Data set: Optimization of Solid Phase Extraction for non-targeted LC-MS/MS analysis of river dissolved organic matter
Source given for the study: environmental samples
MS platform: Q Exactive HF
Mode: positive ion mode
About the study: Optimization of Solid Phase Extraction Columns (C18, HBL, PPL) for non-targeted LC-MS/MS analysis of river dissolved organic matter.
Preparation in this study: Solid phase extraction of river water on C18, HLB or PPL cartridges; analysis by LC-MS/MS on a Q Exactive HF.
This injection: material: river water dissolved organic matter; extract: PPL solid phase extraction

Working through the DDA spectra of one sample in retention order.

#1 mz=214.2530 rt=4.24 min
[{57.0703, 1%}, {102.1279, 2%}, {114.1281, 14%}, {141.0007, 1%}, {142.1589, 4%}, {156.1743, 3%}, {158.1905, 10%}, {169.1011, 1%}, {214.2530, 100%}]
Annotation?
Fragment formulas: 158.1905 C10H24N+, 142.1589 C9H20N+, 114.1281 C7H16N+. Composition C14H32N+; not identified further.

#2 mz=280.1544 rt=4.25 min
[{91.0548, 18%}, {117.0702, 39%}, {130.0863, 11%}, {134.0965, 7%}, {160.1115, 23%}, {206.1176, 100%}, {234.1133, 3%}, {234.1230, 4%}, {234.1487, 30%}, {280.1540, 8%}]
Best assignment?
Assigned ions: 234.1487 C14H20NO2+, 206.1176 C12H16NO2+, 160.1115 C11H14N+, 117.0702 C9H9+. Composition C15H22NO4+; not identified further. Class: Carboxylic acids and derivatives.

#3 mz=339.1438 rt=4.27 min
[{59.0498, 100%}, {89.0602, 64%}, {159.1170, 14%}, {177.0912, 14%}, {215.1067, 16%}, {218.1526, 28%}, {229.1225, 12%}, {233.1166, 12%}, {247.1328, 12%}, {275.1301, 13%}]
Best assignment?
Fragment formulas: 215.1067 C14H15O2+, 177.0912 C11H13O2+, 89.0602 C4H9O2+, 59.0498 C3H7O+. C17H23O7+; most likely C17H22O7 as [M+H]+. No structure assigned.

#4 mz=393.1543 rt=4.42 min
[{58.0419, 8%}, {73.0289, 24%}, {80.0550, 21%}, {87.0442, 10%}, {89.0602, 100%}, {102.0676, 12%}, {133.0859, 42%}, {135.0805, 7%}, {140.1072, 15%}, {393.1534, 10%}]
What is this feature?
C20H25O8+; most likely C20H24O8 as [M+H]+. No structure assigned.

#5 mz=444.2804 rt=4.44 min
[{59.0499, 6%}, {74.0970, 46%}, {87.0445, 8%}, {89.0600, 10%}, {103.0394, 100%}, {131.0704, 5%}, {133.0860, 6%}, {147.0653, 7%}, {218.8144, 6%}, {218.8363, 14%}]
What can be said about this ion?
Assigned ions: 147.0653 C6H11O4+, 133.0860 C6H13O3+, 103.0394 C4H7O3+, 89.0600 C4H9O2+, 87.0445 C4H7O2+, 59.0499 C3H7O+. Composition C19H42NO10+; not identified further. Class: Carboxylic acids and derivatives.
